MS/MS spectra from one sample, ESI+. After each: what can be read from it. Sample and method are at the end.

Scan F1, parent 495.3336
81.0701/1000 C6H9+
99.0805/758 C6H11O+
95.0856/507 C7H11+
85.0649/453 C5H9O+
107.0856/276 C8H11+
133.1012/274
93.0700/274 C7H9+
119.0856/268 C9H11+
145.1013/250 C11H13+
159.1170/245 C12H15+
221.1534/234 C14H21O2+
69.0703/232 C5H9+
131.0856/231 C10H11+
67.0546/225 C5H7+
Call: Ion formula C28H47O7+; adduct and structure open. Estimated probability 0.99. Observed at 3.9 min.
Chance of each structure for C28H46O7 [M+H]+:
- Pladienolide A, CCC(O)C(C)C1OC1CC(C)C=CC=C(C)C1OC(=O)CC(O)CCC(C)(O)C(O)C=CC1C, p=0.10
- CCC(O)C(C)C1OC1CC(C)C=CC=CC1OC(=O)C(C)C(O)CCC(C)(O)C(O)C=CC1C, p=0.07
- CCC(O)C(C)C1OC1CC(C)(O)C=CC=C(C)C1OC(=O)CC(O)CCC(C)(O)CC=CC1C, p=0.04
- CCC(O)C(C)C1OC1CC(C)C=CC=C(C)C1OC(=O)CC(O)CCC(C)(O)CCC(=O)C1C, p=0.03
- other, p=0.76

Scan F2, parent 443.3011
81.0701/1000 C6H9+
99.0805/777 C6H11O+
95.0856/739 C7H11+
107.0856/494 C8H11+
133.1013/472
93.0700/423 C7H9+
85.0649/422 C5H9O+
119.0856/387 C9H11+
69.0703/385 C5H9+
389.2697/370 C24H37O4+ (loss of 3 H2O)
109.1013/366 C8H13+
149.0963/355 C10H13O+
121.1013/343
145.1013/328 C11H13+
Call: Best ion formula, uncertain: C24H43O7+. This ion alone may not settle the call. Estimated probability 0.81. Observed at 4.0 min.

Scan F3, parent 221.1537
161.1327/1000 C12H17+ (loss of C2H4O2)
221.1539/726 C14H21O2+ precursor
203.1433/519 C14H19O+ (loss of H2O)
119.0856/495 C9H11+
185.1327/421 C14H17+ (loss of 2 H2O)
105.0700/342 C8H9+
93.0700/333 C7H9+
81.0701/256 C6H9+
107.0856/250 C8H11+
79.0545/248 C6H7+
133.1013/219
175.1483/208 C13H19+ (loss of CH2O2)
95.0856/201 C7H11+
91.0543/194 C7H7+
Call: Ion formula C14H21O2+; adduct and structure open. Estimated probability 1.00. Observed at 4.3 min.

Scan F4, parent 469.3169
81.0701/1000 C6H9+
99.0805/764 C6H11O+
95.0856/661 C7H11+
133.1012/613
93.0700/483 C7H9+
85.0650/416 C5H9O+
135.1169/401
119.0856/389 C9H11+
107.0856/383 C8H11+
105.0699/348 C8H9+
147.1170/347
131.0856/340 C10H11+
145.1013/336 C11H13+
121.1012/332
Call: Best ion formula, uncertain: C26H45O7+. This ion alone may not settle the call. Estimated probability 0.68. Observed at 4.3 min.

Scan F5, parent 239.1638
221.1539/1000 C14H21O2+ (loss of H2O)
95.0856/968 C7H11+
161.1326/842 C12H17+ (loss of C2H6O3)
119.0856/838 C9H11+
203.1433/737 C14H19O+ (loss of 2 H2O)
123.0805/710 C8H11O+
185.1326/698 C14H17+ (loss of 3 H2O)
81.0701/691 C6H9+
69.0703/571 C5H9+
67.0546/560 C5H7+
93.0700/503 C7H9+
137.0961/486 C9H13O+
79.0545/460 C6H7+
175.1483/443 C13H19+ (loss of CH2O2 + H2O)
Call: Ion formula C14H23O3+; adduct and structure open. Estimated probability 1.00. Observed at 4.1 min.

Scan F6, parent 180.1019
180.1020/1000 C10H14NO2+ precursor
138.0914/144 C8H12NO+ (loss of C2H2O)
56.9653/137
120.0809/106 C8H10N+ (loss of C2H4O2)
119.0857/83 C9H11+ (loss of CH3NO2)
121.0886/63
97.9914/62
121.1012/62
162.0908/49 C10H12NO+ (loss of H2O)
133.1011/48
116.0019/47
121.0648/40 C8H9O+ (loss of C2H5NO)
93.0699/37 C7H9+ (loss of C3H5NO2)
91.0543/36 C7H7+ (loss of C3H7NO2)
Call: Ion formula C10H14NO2+; adduct and structure open. Estimated probability 0.99. Observed at 4.0 min.

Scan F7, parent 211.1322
147.1170/1000
133.1013/964
69.0703/680 C5H9+
175.1120/663 C12H15O+ (loss of 2 H2O)
193.1225/593 C12H17O2+ (loss of H2O)
99.0442/586 C5H7O2+
105.0700/570 C8H9+
95.0493/542 C6H7O+
93.0700/512 C7H9+
81.0701/503 C6H9+
119.0857/490 C9H11+ (loss of C3H8O3)
83.0857/477 C6H11+
67.0546/449 C5H7+
91.0544/446 C7H7+
Call: Likely formula C12H18O3 ([M+H]+, ion C12H19O3+). Estimated probability 0.83. Observed at 4.0 min.
Chance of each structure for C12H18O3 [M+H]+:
- Jasmonic acid, CCC=CCC1C(=O)CCC1CC(=O)O, p=0.25
- Botryosphaerinone, CCC=CCC1CC(=O)CC1CC(=O)O, p=0.03
- 2-[2-(3-methylbut-2-enyl)-3-oxocyclopentyl]acetic acid, CC(C)=CCC1C(=O)CCC1CC(=O)O, p=0.03
- other, p=0.69

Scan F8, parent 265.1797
247.1695/1000 C16H23O2+ (loss of H2O)
81.0701/971 C6H9+
265.1794/825 C16H25O3+ precursor
149.0963/690 C10H13O+
95.0856/680 C7H11+
93.0701/619 C7H9+
145.1013/602 C11H13+
151.1120/588 C10H15O+
107.0857/558 C8H11+
229.1586/539 C16H21O+ (loss of 2 H2O)
131.0857/488 C10H11+
69.0703/449 C5H9+
119.0856/438 C9H11+
133.1013/434
Call: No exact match. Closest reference: FA 18:2;O3 ([M+H-2H2O]+ 293.2111), shifted by -28.0313 (-C2H4). That gives C16H25O3+. The formula is firmer than the structure. Observed at 4.4 min.

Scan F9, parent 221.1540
161.1327/1000 C12H17+ (loss of C2H4O2)
221.1540/718 C14H21O2+ precursor
203.1433/512 C14H19O+ (loss of H2O)
119.0856/486 C9H11+
185.1326/471 C14H17+ (loss of 2 H2O)
105.0700/323 C8H9+
93.0700/294 C7H9+
107.0856/265 C8H11+
81.0701/262 C6H9+
79.0545/231 C6H7+
133.1013/217
175.1483/201 C13H19+ (loss of CH2O2)
95.0856/198 C7H11+
159.1171/186 C12H15+ (loss of C2H6O2)
Call: Ion formula C14H21O2+; adduct and structure open. Estimated probability 1.00. Observed at 4.1 min.

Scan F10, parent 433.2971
81.0701/1000 C6H9+
95.0857/854 C7H11+
93.0700/681 C7H9+
107.0856/610 C8H11+
133.1013/580
415.2844/520 C26H39O4+ (loss of H2O)
121.1012/499
109.1013/491 C8H13+
85.0650/489 C5H9O+
69.0703/488 C5H9+
119.0856/469 C9H11+
99.0806/469 C6H11O+
67.0547/458 C5H7+
147.1170/447
Call: Ion formula C26H41O5+; adduct and structure open. Estimated probability 1.00. Observed at 4.4 min.

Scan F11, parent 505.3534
81.0701/1000 C6H9+
95.0857/683 C7H11+
99.0805/542
69.0703/511 C5H9+
93.0700/455 C7H9+
159.1170/431 C12H15+
109.1013/377 C8H13+
119.0856/372 C9H11+
67.0546/371 C5H7+
107.0856/362 C8H11+
133.1012/348
145.1013/324 C11H13+
121.1013/320
79.0545/316 C6H7+
Call: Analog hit: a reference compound | CC(C(O)C=CC(C)(C)O)C1CCC2(C)C3C(=O)C=C4C(CCC(O)C4(C)C)C3(C)CCC12C | [M+H]+ | delta +31.9898 | +O2. So [M+H]+ of C30H48O6. Most simply two more oxygens, position undetermined. Treat the relationship as a lead only. Observed at 4.5 min.

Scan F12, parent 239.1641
95.0856/1000 C7H11+
221.1540/924 C14H21O2+ (loss of H2O)
119.0856/732 C9H11+
203.1433/705 C14H19O+ (loss of 2 H2O)
161.1326/684 C12H17+ (loss of C2H6O3)
81.0701/671 C6H9+
123.0805/666 C8H11O+
185.1327/634
69.0703/596 C5H9+
93.0700/557 C7H9+
67.0546/530 C5H7+
175.1483/495 C13H19+ (loss of CH2O2 + H2O)
137.0962/494 C9H13O+
105.0700/430 C8H9+
Call: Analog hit: 1-methyl-4-(6-methylhept-5-en-2-yl)-2,3-dioxabicyclo[2.2.2]oct-5-ene | CC(C)=CCCC(C)C12C=CC(C)(CC1)OO2 | [M+H]+ | delta +1.9793 | +O -CH2. Ion C14H23O3+, neutral C14H22O3. The scaffold is a hypothesis. Observed at 4.3 min.

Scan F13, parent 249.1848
249.1851/1000 C16H25O2+ precursor
93.0700/559 C7H9+
121.1013/537
107.0856/489 C8H11+
135.1169/443
95.0856/413 C7H11+
133.1013/386
81.0701/336 C6H9+
147.1170/329
119.0856/314 C9H11+
79.0545/277 C6H7+
189.1640/260 C14H21+ (loss of C2H4O2)
105.0700/257 C8H9+
231.1745/235 C16H23O+ (loss of H2O)
Call: Ion formula C16H25O2+; adduct and structure open. Estimated probability 1.00. Observed at 4.3 min.

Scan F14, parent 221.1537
161.1327/1000 C12H17+ (loss of C2H4O2)
221.1538/721 C14H21O2+ precursor
203.1433/523 C14H19O+ (loss of H2O)
119.0856/464 C9H11+
185.1326/424 C14H17+ (loss of 2 H2O)
93.0700/337 C7H9+
105.0700/313 C8H9+
107.0856/269 C8H11+
81.0701/268 C6H9+
79.0545/245 C6H7+
133.1013/230
175.1483/191 C13H19+ (loss of CH2O2)
91.0543/188 C7H7+
95.0856/188 C7H11+
Call: Ion formula C14H21O2+; adduct and structure open. Estimated probability 1.00. Observed at 3.9 min.

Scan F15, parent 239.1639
221.1540/1000 C14H21O2+ (loss of H2O)
95.0857/953 C7H11+
119.0857/764 C9H11+
123.0805/708 C8H11O+
161.1327/705 C12H17+ (loss of C2H6O3)
203.1434/700 C14H19O+ (loss of 2 H2O)
185.1327/689 C14H17+ (loss of 3 H2O)
81.0701/681 C6H9+
69.0703/626 C5H9+
67.0546/595 C5H7+
93.0700/550 C7H9+
175.1484/511 C13H19+ (loss of CH2O2 + H2O)
109.1013/488 C8H13+
137.0962/484 C9H13O+
Call: Ion formula C14H23O3+; adduct and structure open. Estimated probability 1.00. Observed at 4.5 min.

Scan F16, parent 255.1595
219.1385/1000 C14H19O2+ (loss of 2 H2O)
81.0701/811 C6H9+
201.1276/772 C14H17O+ (loss of 3 H2O)
111.0442/697
135.0806/688 C9H11O+
173.1327/616 C13H17+ (loss of CH6O4)
121.0649/615 C8H9O+
95.0856/562 C7H11+
181.1224/560
163.1119/553 C11H15O+ (loss of C3H8O3)
93.0701/538 C7H9+
159.1170/509 C12H15+ (loss of C2H8O4)
153.1275/507
107.0856/505 C8H11+
Call: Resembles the [M+H-H2O]+ spectrum of FA 18:2;O3 (m/z 311.2217); the precursor differs by -C4H8. That gives C14H23O4+. The scaffold is a hypothesis. Observed at 4.1 min.

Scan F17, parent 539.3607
81.0701/1000 C6H9+
95.0856/744 C7H11+
99.0805/689 C6H11O+
180.1021/557
109.1013/504 C8H13+
107.0856/451 C8H11+
93.0700/433 C7H9+
85.0649/398 C5H9O+
119.0855/382 C9H11+
145.1012/350 C11H13+
108.0809/345
133.1011/344
67.0546/337 C5H7+
121.1013/336
Call: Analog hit: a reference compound | CC(CC(O)C(C)(O)C1CCC2(O)C3=CC(=O)C4CC(O)C(O)CC4(C)C3CCC12C)C(C)(O)CO | [M+H]+ | delta +28.0313 | +C2H4. Ion C30H51O8+, neutral C30H50O8. The formula is firmer than the structure. Observed at 3.9 min.

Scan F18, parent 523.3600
81.0701/1000 C6H9+
99.0805/664
95.0856/624 C7H11+
85.0650/332 C5H9O+
145.1013/327 C11H13+
93.0700/315 C7H9+
107.0856/315 C8H11+
121.1013/311
133.1013/301
69.0703/294 C5H9+
109.1013/288 C8H13+
67.0546/265 C5H7+
148.0605/248
119.0856/247 C9H11+
Call: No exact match. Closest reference: 2alpha,3beta,12alpha,21,24(R),25-Hexahydroxylanost-8-ene, CC(C)(O)C(O)CCC(CO)C1CCC2(C)C3=C(CC(O)C12C)C1(C)CC(O)C(O)C(C)(C)C1CC3 ([M+H]+ 509.3837), shifted by +13.9793 (+O -H2). Likely C30H50O7, observed as [M+H]+. The formula is firmer than the structure. Observed at 4.3 min.

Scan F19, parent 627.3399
377.1711/1000 C19H25N2O6+
180.1020/589 C10H14NO2+
502.2550/395 C26H36N3O7+
466.2338/211 C26H32N3O5+
359.1606/126 C19H23N2O5+
484.2439/121 C26H34N3O6+
126.0914/99 C7H12NO+
303.1692/97 C17H23N2O3+
83.0857/81 C6H11+
591.3186/79 C33H43N4O6+ (loss of 2 H2O)
299.1385/77 C17H19N2O3+
378.1745/77
301.1540/70 C17H21N2O3+
206.0816/66 C11H12NO3+
Call: Likely formula C33H46N4O8 ([M+H]+, ion C33H47N4O8+). Class: Tetrapyrroles and derivatives. Estimated probability 0.91. Observed at 3.9 min.

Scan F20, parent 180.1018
180.1020/1000 C10H14NO2+ precursor
138.0914/148 C8H12NO+ (loss of C2H2O)
120.0809/111 C8H10N+ (loss of C2H4O2)
121.0887/74
162.0914/51 C10H12NO+ (loss of H2O)
56.9653/33
136.1122/33 C9H14N+ (loss of CO2)
110.0965/24 C7H12N+ (loss of C3H2O2)
119.0856/22 C9H11+ (loss of CH3NO2)
134.0965/18 C9H12N+ (loss of CH2O2)
97.9914/14
116.0019/13
121.1010/10
121.0650/10 C8H9O+ (loss of C2H5NO)
Call: Ion formula C10H14NO2+; adduct and structure open. Estimated probability 0.99. Observed at 4.2 min.

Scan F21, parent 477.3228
81.0701/1000 C6H9+
95.0856/656 C7H11+
109.1013/625 C8H13+
119.0856/570 C9H11+
93.0700/554 C7H9+
133.1012/542
159.1169/524 C12H15+
99.0805/508 C6H11O+
69.0703/503 C5H9+
105.0699/500 C8H9+
131.0856/484 C10H11+
161.1327/454 C12H17+
85.0649/420 C5H9O+
219.1380/420 C14H19O2+
Call: Ion formula C28H45O6+; adduct and structure open. Estimated probability 0.98. Observed at 4.4 min.
Chance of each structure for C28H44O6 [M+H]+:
- CCC(O)C(C)C1OC1CC(C)C=CC=C(C)C1OC(=O)CC(O)C=CC(C)C(O)C=CC1C (in silico), p=0.10
- CCC(O)C(C)C1OC1CC(C)C=CC=C(C)C1OC(=O)C=CCCC(C)(O)C(O)C=CC1C, p=0.07
- other, p=0.83

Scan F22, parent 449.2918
81.0701/1000 C6H9+
133.1013/737
95.0856/704 C7H11+
93.0700/572 C7H9+
107.0856/559 C8H11+
99.0806/504 C6H11O+
105.0700/504 C8H9+
131.0856/486 C10H11+
109.1013/484 C8H13+
119.0857/482 C9H11+
85.0650/474 C5H9O+
145.1013/472 C11H13+
67.0546/431 C5H7+
121.1012/389
Call: Ion formula C26H41O6+; adduct and structure open. Estimated probability 1.00. Observed at 4.1 min.

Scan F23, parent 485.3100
81.0701/1000 C6H9+
95.0856/764 C7H11+
133.1013/604
99.0805/599 C6H11O+
107.0857/511 C8H11+
119.0856/489 C9H11+
93.0700/475 C7H9+
121.1013/418
145.1013/413 C11H13+
147.1170/399
85.0650/397 C5H9O+
131.0857/396 C10H11+
135.1169/390
109.1013/375 C8H13+
Call: Likely formula C26H44O8 ([M+H]+, ion C26H45O8+). Estimated probability 0.88. Observed at 4.0 min.

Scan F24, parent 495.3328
81.0701/1000 C6H9+
95.0856/645 C7H11+
99.0805/584 C6H11O+
69.0703/572 C5H9+
93.0700/484 C7H9+
131.0856/380 C10H11+
145.1013/372 C11H13+
119.0856/372 C9H11+
133.1013/367
107.0856/364 C8H11+
159.1170/364 C12H15+
121.1013/362
85.0650/322 C5H9O+
67.0547/312 C5H7+
Call: Ion formula C28H47O7+; adduct and structure open. Estimated probability 0.99. Observed at 4.4 min.
Chance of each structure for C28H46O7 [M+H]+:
- Pladienolide A, CCC(O)C(C)C1OC1CC(C)C=CC=C(C)C1OC(=O)CC(O)CCC(C)(O)C(O)C=CC1C, p=0.10
- CCC(O)C(C)C1OC1CC(C)C=CC=CC1OC(=O)C(C)C(O)CCC(C)(O)C(O)C=CC1C, p=0.07
- CCC(O)C(C)C1OC1CC(C)(O)C=CC=C(C)C1OC(=O)CC(O)CCC(C)(O)CC=CC1C, p=0.04
- CCC(O)C(C)C1OC1CC(C)C=CC=C(C)C1OC(=O)CC(O)CCC(C)(O)CCC(=O)C1C, p=0.03
- other, p=0.76

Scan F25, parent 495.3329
81.0701/1000 C6H9+
99.0805/878 C6H11O+
95.0856/485 C7H11+
85.0649/397 C5H9O+
69.0702/325 C5H9+
93.0700/303 C7H9+
107.0856/278 C8H11+
133.1012/275
119.0856/275 C9H11+
145.1013/272 C11H13+
159.1170/263 C12H15+
185.1325/236
131.0855/235 C10H11+
221.1532/221
Call: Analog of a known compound (CC(CC(O)C(C)(O)C1CCC2(O)C3=CC(=O)C4CC(O)C(O)CC4(C)C3CCC12C)C(C)(O)CO); mass difference -15.9949, -O. So [M+H]+ of C28H46O7. The scaffold is a hypothesis. Observed at 4.1 min.

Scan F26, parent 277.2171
277.2160/1000 C18H29O2+ precursor
93.0701/675 C7H9+
121.1013/611
81.0701/572 C6H9+
135.1170/567
95.0857/518 C7H11+
137.0599/468 C8H9O2+
107.0856/443 C8H11+
67.0547/385 C5H7+
259.2075/372 C18H27O+ (loss of H2O)
69.0703/362 C5H9+
79.0546/331 C6H7+
149.1329/295 C11H17+
83.0858/287 C6H11+
Call: Ion formula C18H29O2+; adduct and structure open. Estimated probability 1.00. Observed at 4.4 min.

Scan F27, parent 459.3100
81.0701/1000 C6H9+
95.0856/896 C7H11+
133.1013/646
93.0700/616 C7H9+
107.0856/584 C8H11+
99.0805/581
119.0855/540 C9H11+
85.0649/510
109.1012/504 C8H13+
121.1012/468
149.0963/468 C10H13O+
67.0547/460 C5H7+
69.0703/440 C5H9+
145.1014/436 C11H13+
Call: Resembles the [M+H-H2O]+ spectrum of alisol A 24-acetate (CC(=O)OC(C(O)CC(C)C1=C2CC(O)C3C4(C)CCC(=O)C(C)(C)C4CCC3(C)C2(C)CC1)C(C)(C)O, m/z 515.3731); the precursor differs by -C4H8. Ion formula C28H43O5+. The link is tentative. Observed at 4.1 min.

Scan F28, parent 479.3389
69.0703/1000 C5H9+
133.1013/981
81.0701/907 C6H9+
95.0856/625 C7H11+
139.1118/605 C9H15O+
93.0700/583 C7H9+
99.0806/558 C6H11O+
119.0856/551 C9H11+
105.0700/548 C8H9+
175.1120/529 C12H15O+
185.1326/464 C14H17+
107.0856/439 C8H11+
147.1169/421
131.0856/405 C10H11+
Call: Ion formula C28H47O6+; adduct and structure open. Class: Prenol lipids. Estimated probability 1.00. Observed at 4.3 min.
Chance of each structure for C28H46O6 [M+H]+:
- CCC(O)C(C)C1OC1CC(C)(O)C=CC=C(C)C1OC(=O)CC(O)CCC(C)CC=CC1C, p=0.05
- CCC(OC)C(C)C1OC1C(O)C(C)C=CC=C(C)C1OC(=O)CC(O)CCCCC=CC1C, p=0.04
- C=CCOC(=O)CC1CCC(C)C(C(C)=CC=CC(C)CC2(C)OC2C(C)C(OC)C(C)O)O1, p=0.03
- CCC(O)C(C)C1OC1CC(C)C=CC=C(C)C1OC(=O)CC(O)CCC(C)C(O)C=CC1C (in silico), p=0.03
- other, p=0.85

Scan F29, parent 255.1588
219.1383/1000 C14H19O2+ (loss of 2 H2O)
135.0805/732 C9H11O+
201.1276/710 C14H17O+ (loss of 3 H2O)
81.0701/674 C6H9+
121.0649/662 C8H9O+
173.1327/629 C13H17+ (loss of CH6O4)
95.0856/483 C7H11+
107.0856/421 C8H11+
93.0700/416 C7H9+
159.1170/411 C12H15+ (loss of C2H8O4)
237.1487/403 C14H21O3+ (loss of H2O)
191.1432/399
83.0857/397 C6H11+
183.1171/380 C14H15+ (loss of H8O4)
Call: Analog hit: FA 18:2;O3 | [M+H-H2O]+ | delta -56.0626 | -C4H8. Ion formula C14H23O4+. Treat the relationship as a lead only. Observed at 4.3 min.

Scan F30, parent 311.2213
275.2004/1000 C18H27O2+ (loss of 2 H2O)
293.2116/817 C18H29O3+ (loss of H2O)
95.0856/679 C7H11+
107.0856/675 C8H11+
81.0701/672 C6H9+
93.0700/567 C7H9+
109.1013/520 C8H13+
67.0546/439 C5H7+
133.1013/433
125.0962/426 C8H13O+
121.1013/413
119.0857/402 C9H11+
99.0805/392 C6H11O+
83.0857/379 C6H11+
Call: Ion formula C18H31O4+; adduct and structure open. Class: Fatty Acyls. Estimated probability 1.00. Observed at 4.1 min.

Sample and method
Acquired on: Q Exactive
Run type: blank
Method: C18 positive ESI, Q Exactive
Dataset: Amerindians UrbanizationGradient
Tags: feces, urine, skin, urban
